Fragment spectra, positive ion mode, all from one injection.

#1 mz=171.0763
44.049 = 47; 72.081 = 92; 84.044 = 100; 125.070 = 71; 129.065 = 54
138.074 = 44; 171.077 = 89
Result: Ion C7H11N2O3+, likely [M+H]+ of C7H10N2O3; structure open. Estimated probability 0.92. tR 492 s. Collision energy 50.
Candidates, with the chance of each: Aceglutamide, CC(=O)NC(CCC(N)=O)C(=O)O as [M+H-H2O]+, p=18% | 2-(hydroxymethyl)-1,4-diazabicyclo[3.2.1]octane-3,7-dione, O=C1NC2CC(=O)N(C2)C1CO as [M+H]+, p=5% | 5-oxo-N-(2-oxoethyl)pyrrolidine-2-carboxamide, O=CCNC(=O)C1CCC(=O)N1 as [M+H]+, p=4% | not listed, p=73%
Peak assignments: 44.049 = C2H6N+ loss of C5H5NO3 | 72.081 = C4H10N+ loss of C3HNO3 | 84.044 = C4H6NO+ loss of C3H5NO2 | 125.070 = C6H9N2O+ loss of CH2O2 | 171.077 = C7H11N2O3+ precursor

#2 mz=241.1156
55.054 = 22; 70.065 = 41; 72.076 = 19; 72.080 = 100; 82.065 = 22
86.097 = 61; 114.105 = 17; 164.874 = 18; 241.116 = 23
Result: Composition C9H18N2NaO4+; not identified further. Another ion of the same compound would help confirm this. Estimated probability 0.97. tR 493 s. Collision energy 50.
Peak assignments: 55.054 = C4H7+ loss of C5H11N2NaO4 | 70.065 = C4H8N+ loss of C5H10NNaO4 | 72.080 = C4H10N+ loss of C5H8NNaO4 | 82.065 = C5H8N+ loss of C4H10NNaO4 | 86.097 = C5H12N+ loss of C4H6NNaO4 | 241.116 = C9H18N2NaO4+ precursor

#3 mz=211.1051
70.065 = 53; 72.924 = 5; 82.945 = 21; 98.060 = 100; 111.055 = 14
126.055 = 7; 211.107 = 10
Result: Ion C8H16N2NaO3+, likely [M+Na]+ of C8H16N2O3; structure open. Another ion of the same compound would help confirm this. Estimated probability 0.92. tR 493 s. Collision energy 50.
Peak assignments: 70.065 = C4H8N+ loss of C4H8NNaO3 | 98.060 = C5H8NO+ loss of C3H8NNaO2 | 111.055 = C5H7N2O+ loss of C3H9NaO2 | 126.055 = C6H8NO2+ loss of C2H8NNaO | 211.107 = C8H16N2NaO3+ precursor

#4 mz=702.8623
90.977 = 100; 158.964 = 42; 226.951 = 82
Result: No annotation. tR 495 s. Collision energy 50.

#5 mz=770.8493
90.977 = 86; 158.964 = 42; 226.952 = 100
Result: No confident match or formula. tR 496 s. Collision energy 50.

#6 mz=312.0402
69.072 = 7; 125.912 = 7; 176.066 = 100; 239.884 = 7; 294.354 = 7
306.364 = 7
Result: Unknown. tR 497 s. Collision energy 50.

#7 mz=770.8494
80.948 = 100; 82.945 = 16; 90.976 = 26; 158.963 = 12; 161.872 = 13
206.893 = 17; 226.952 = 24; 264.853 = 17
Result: No confident match or formula. tR 501 s. Collision energy 50.

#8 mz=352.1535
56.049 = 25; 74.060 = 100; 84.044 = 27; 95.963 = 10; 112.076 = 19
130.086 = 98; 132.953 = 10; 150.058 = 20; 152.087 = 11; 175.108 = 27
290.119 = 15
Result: Ion C13H26N3O6S+, likely [M+H]+ of C13H25N3O6S; structure open. Estimated probability 0.94. tR 509 s. Collision energy 50.
Candidates for C13H25N3O6S [M+H]+, with the chance of each: Thr-Thr-Met, CSCCC(NC(=O)C(NC(=O)C(N)C(C)O)C(C)O)C(=O)O, p=49% | not listed, p=51%
Peak assignments: 56.049 = C3H6N+ | 74.060 = C3H8NO+ | 84.044 = C4H6NO+ | 112.076 = C6H10NO+ | 130.086 = C6H12NO2+ | 150.058 = C5H12NO2S+ | 175.108 = C7H15N2O3+ loss of C6H11NO3S

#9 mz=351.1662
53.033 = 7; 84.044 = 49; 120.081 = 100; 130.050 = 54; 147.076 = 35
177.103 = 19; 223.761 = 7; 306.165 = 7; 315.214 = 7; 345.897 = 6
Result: Ion C16H23N4O5+, likely [M+H]+ of C16H22N4O5; structure open. Estimated probability 0.99. tR 514 s. Collision energy 50.
Candidates for C16H22N4O5 [M+H]+, with the chance of each: Gly-Phe-Gln, NCC(=O)NC(Cc1ccccc1)C(=O)NC(CCC(N)=O)C(=O)O, p=15% | Phe-Gly-Gln, NC(=O)CCC(NC(=O)CNC(=O)C(N)Cc1ccccc1)C(=O)O, p=6% | not listed, p=79%
Peak assignments: 84.044 = C4H6NO+ | 120.081 = C8H10N+ | 130.050 = C5H8NO3+ | 147.076 = C5H11N2O3+ | 177.103 = C10H13N2O+ loss of C6H10N2O4

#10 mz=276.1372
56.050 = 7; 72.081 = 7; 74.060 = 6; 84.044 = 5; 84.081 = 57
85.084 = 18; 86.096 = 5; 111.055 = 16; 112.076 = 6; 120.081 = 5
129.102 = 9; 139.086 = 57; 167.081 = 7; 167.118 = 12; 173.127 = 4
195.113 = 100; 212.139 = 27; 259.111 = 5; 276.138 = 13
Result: Formula only (level 4): C11H21N3O3S, [M+H]+. tR 526 s. Collision energy 50.
Peak assignments: 56.050 = C3H6N+ | 72.081 = C4H10N+ | 74.060 = C3H8NO+ | 84.044 = C4H6NO+ loss of C7H16N2O2S | 84.081 = C5H10N+ loss of C6H12N2O3S | 86.096 = C5H12N+ loss of C6H10N2O3S | 111.055 = C5H7N2O+ loss of C6H15NO2S | 112.076 = C6H10NO+ loss of C5H12N2O2S | 120.081 = C8H10N+ loss of C3H12N2O3S | 129.102 = C6H13N2O+ loss of C5H9NO2S | 139.086 = C7H11N2O+ loss of C4H11NO2S | 167.081 = C8H11N2O2+ loss of C3H11NOS | 167.118 = C9H15N2O+ loss of C2H7NO2S | 173.127 = C8H17N2O2+ loss of C3H5NOS | 195.113 = C10H15N2O2+ loss of CH7NOS | 212.139 = C10H18N3O2+ loss of CH4OS | 259.111 = C11H19N2O3S+ loss of NH3 | 276.138 = C11H22N3O3S+ precursor

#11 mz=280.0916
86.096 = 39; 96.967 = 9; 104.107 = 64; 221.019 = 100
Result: Best structure, with high confidence: Glycero-3-phosphocholine, C[N+](C)(C)CCOP(=O)([O-])OCC(O)CO (C8H20NO6P, [M+Na]+). Estimated probability 0.98. tR 602 s. Collision energy 50.
Candidates for C8H20NO6P [M+Na]+, with the chance of each: Glycero-3-phosphocholine, C[N+](C)(C)CCOP(=O)([O-])OCC(O)CO, p=98% | not listed, p=2%
Peak assignments: 86.096 = C5H12N+ loss of C3H8NaO6P | 104.107 = C5H14NO+ choline | 221.019 = C5H11NaO6P+ from *CCOP(=O)([O-])OCC(O)CO

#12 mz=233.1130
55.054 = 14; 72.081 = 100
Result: Ion C9H17N2O5+, likely [M+H]+ of C9H16N2O5; structure open. Estimated probability 1.00. tR 602 s. Collision energy 50.
Candidates for C9H16N2O5 [M+H]+, with the chance of each: H-val-asp-oh, CC(C)C(N)C(=O)NC(CC(=O)O)C(=O)O, p=46% | not listed, p=54%
Peak assignments: 55.054 = C4H7+ loss of C5H10N2O5 | 72.081 = C4H10N+ loss of C5H7NO5

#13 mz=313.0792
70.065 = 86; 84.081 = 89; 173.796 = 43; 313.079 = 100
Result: Ion C11H18KN2O6+, likely [M+K]+ of C11H18N2O6; structure open. Another ion of the same compound would help confirm this. Estimated probability 0.92. tR 606 s. Collision energy 50.
Peak assignments: 70.065 = C4H8N+ | 84.081 = C5H10N+ | 313.079 = C11H18KN2O6+ precursor

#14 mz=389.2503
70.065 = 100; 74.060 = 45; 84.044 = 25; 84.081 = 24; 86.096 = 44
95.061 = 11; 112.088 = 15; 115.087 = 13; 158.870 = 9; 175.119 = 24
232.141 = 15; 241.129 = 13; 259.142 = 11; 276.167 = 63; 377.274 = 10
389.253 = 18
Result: Ion C16H33N6O5+, likely [M+H]+ of C16H32N6O5; structure open. Estimated probability 0.98. tR 611 s. Collision energy 50.
Peak assignments: 70.065 = C4H8N+ | 74.060 = C3H8NO+ | 84.044 = C4H6NO+ | 84.081 = C5H10N+ | 86.096 = C5H12N+ | 95.061 = C5H7N2+ | 115.087 = C5H11N2O+ | 175.119 = C6H15N4O2+ | 232.141 = C8H18N5O3+ loss of C8H15NO2 | 241.129 = C10H17N4O3+ loss of C6H16N2O2 | 276.167 = C10H22N5O4+ loss of C6H11NO | 389.253 = C16H33N6O5+ precursor

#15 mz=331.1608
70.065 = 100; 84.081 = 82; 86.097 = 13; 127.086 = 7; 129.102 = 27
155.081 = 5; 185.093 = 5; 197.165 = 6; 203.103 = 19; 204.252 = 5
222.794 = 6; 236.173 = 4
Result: Ion C13H23N4O6+, likely [M+H]+ of C13H22N4O6; structure open. Estimated probability 0.86. tR 618 s. Collision energy 50.
Peak assignments: 70.065 = C4H8N+ | 84.081 = C5H10N+ | 86.097 = C5H12N+ | 127.086 = C6H11N2O+ | 129.102 = C6H13N2O+ | 155.081 = C7H11N2O2+ loss of C6H12N2O4 | 185.093 = C8H13N2O3+ loss of C5H10N2O3 | 197.165 = C11H21N2O+ loss of C2H2N2O5 | 203.103 = C8H15N2O4+ loss of C5H8N2O2

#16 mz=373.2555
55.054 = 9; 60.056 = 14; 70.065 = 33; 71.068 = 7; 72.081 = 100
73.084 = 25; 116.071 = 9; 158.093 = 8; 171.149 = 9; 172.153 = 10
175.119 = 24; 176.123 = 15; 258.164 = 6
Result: Ion C16H33N6O4+, likely [M+H]+ of C16H32N6O4; structure open. Estimated probability 0.99. tR 654 s. Collision energy 50.
Candidates for C16H32N6O4 [M+H]+, with the chance of each: Val-Val-Arg, CC(C)C(N)C(=O)NC(C(=O)NC(CCCN=C(N)N)C(=O)O)C(C)C, p=18% | not listed, p=82%
Peak assignments: 55.054 = C4H7+ | 70.065 = C4H8N+ | 72.081 = C4H10N+ | 116.071 = C5H10NO2+ | 158.093 = C6H12N3O2+ | 171.149 = C9H19N2O+ | 175.119 = C6H15N4O2+ loss of C10H18N2O2

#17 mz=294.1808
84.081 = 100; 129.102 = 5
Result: Ion C15H24N3O3+, likely [M+H]+ of C15H23N3O3; structure open. Class: Carboxylic acids and derivatives. Estimated probability 1.00. tR 659 s. Collision energy 50.
Candidates for C15H23N3O3 [M+H]+, with the chance of each: Lysylphenylalanine, NCCCCC(N)C(=O)NC(Cc1ccccc1)C(=O)O, p=53% | phenylalanyllysine, NCCCCC(NC(=O)C(N)Cc1ccccc1)C(=O)O, p=6% | not listed, p=41%
Peak assignments: 84.081 = C5H10N+ | 129.102 = C6H13N2O+ loss of C9H11NO2

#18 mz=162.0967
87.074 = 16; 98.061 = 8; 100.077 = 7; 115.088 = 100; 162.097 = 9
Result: Unassigned. tR 721 s. Collision energy 50.

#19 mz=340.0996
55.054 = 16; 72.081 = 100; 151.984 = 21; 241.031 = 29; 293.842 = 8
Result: Ion C11H22N3O5S2+, likely [M+H]+ of C11H21N3O5S2; structure open. Estimated probability 1.00. tR 741 s. Collision energy 50.
Candidates for C11H21N3O5S2 [M+H]+, with the chance of each: CC(C)C(N)C(=O)NC(CSSCC(N)C(=O)O)C(=O)O (in silico), p=20% | not listed, p=80%
Peak assignments: 55.054 = C4H7+ | 72.081 = C4H10N+ | 151.984 = C3H6NO2S2+ loss of C8H16N2O3 | 241.031 = C6H13N2O4S2+ loss of C5H9NO

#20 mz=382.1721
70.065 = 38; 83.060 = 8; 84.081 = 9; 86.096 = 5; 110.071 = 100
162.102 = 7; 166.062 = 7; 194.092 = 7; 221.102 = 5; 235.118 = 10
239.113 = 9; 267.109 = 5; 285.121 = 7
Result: Composition C16H24N5O6+; not identified further. Estimated probability 1.00. tR 753 s. Collision energy 50.
Peak assignments: 70.065 = C4H8N+ | 83.060 = C4H7N2+ | 84.081 = C5H10N+ | 86.096 = C5H12N+ | 110.071 = C5H8N3+ | 162.102 = C9H12N3+ | 194.092 = C9H12N3O2+ loss of C7H12N2O4 | 235.118 = C10H19O6+ loss of C6H5N5 | 239.113 = C10H15N4O3+ loss of C6H9NO3 | 267.109 = C11H15N4O4+ loss of C5H9NO2

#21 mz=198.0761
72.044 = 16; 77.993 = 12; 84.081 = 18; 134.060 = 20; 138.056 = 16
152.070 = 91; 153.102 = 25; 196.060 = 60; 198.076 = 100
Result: Ion C9H12NO4+, likely [M+H]+ of C9H11NO4; structure open. Estimated probability 0.84. tR 759 s. Collision energy 50.
Candidates for C9H11NO4 [M+H]+, with the chance of each: dopa, NC(Cc1ccc(O)c(O)c1)C(=O)O, p=25% | 2-(4-hydroxy-3,5-dimethyl-6-oxo-1H-pyridin-2-yl)acetic acid, Cc1c(O)nc(CC(=O)O)c(C)c1O, p=4% | 3, 4 Dihydroxy phenyl alanine, CC(Nc1ccc(O)c(O)c1)C(=O)O, p=3% | not listed, p=68%
Peak assignments: 72.044 = C3H6NO+ loss of C6H6O3 | 84.081 = C5H10N+ loss of C4H2O4 | 134.060 = C8H8NO+ loss of CH2O2 + H2O | 138.056 = C7H8NO2+ loss of C2H4O2 | 152.070 = C8H10NO2+ loss of CH2O2 | 198.076 = C9H12NO4+ precursor

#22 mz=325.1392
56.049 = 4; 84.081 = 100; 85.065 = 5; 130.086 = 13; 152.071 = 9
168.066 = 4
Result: Tentative composition C15H21N2O6+. Estimated probability 0.68. tR 763 s. Collision energy 50.
Peak assignments: 56.049 = C3H6N+ | 84.081 = C5H10N+ | 85.065 = C5H9O+ | 130.086 = C6H12NO2+ loss of C9H9NO4 | 152.071 = C8H10NO2+ loss of C7H11NO4 | 168.066 = C8H10NO3+ loss of C7H11NO3

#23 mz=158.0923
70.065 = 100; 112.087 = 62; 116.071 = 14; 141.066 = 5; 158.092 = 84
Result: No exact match. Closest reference: Arginine, N=C(N)NCCCC(N)C(=O)O ([M+H]+ 175.1190), shifted by -17.0265 (-H3N). That gives C6H12N3O2+. The formula is firmer than the structure. tR 780 s. Collision energy 50.
Peak assignments: 70.065 = C4H8N+ loss of C2H4N2O2 | 112.087 = C5H10N3+ loss of CH2O2 | 116.071 = C5H10NO2+ loss of CH2N2 | 141.066 = C6H9N2O2+ loss of NH3 | 158.092 = C6H12N3O2+ precursor

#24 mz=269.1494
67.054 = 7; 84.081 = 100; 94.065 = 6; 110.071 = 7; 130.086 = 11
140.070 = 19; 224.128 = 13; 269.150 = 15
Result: Ion C13H21N2O4+, likely [M+H]+ of C13H20N2O4; structure open. Class: Carboxylic acids and derivatives. Estimated probability 0.91. tR 796 s. Collision energy 50.
Peak assignments: 67.054 = C5H7+ | 84.081 = C5H10N+ loss of C8H11NO4 | 94.065 = C6H8N+ loss of C7H13NO4 | 130.086 = C6H12NO2+ loss of C7H9NO2 | 140.070 = C7H10NO2+ loss of C6H11NO2 | 224.128 = C12H18NO3+ loss of CH3NO | 269.150 = C13H21N2O4+ precursor

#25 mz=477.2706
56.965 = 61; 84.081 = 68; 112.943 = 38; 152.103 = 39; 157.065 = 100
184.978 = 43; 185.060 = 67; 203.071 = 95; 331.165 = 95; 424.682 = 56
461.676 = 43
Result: No confident match or formula. tR 798 s. Collision energy 50.

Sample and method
Sample origin: Escherichia coli
Instrument: Thermo Orbitrap Exploris 240
Material: culture supernatant
Strain: clinical isolate
Dose: 4x MIC
Time: 0 h
Data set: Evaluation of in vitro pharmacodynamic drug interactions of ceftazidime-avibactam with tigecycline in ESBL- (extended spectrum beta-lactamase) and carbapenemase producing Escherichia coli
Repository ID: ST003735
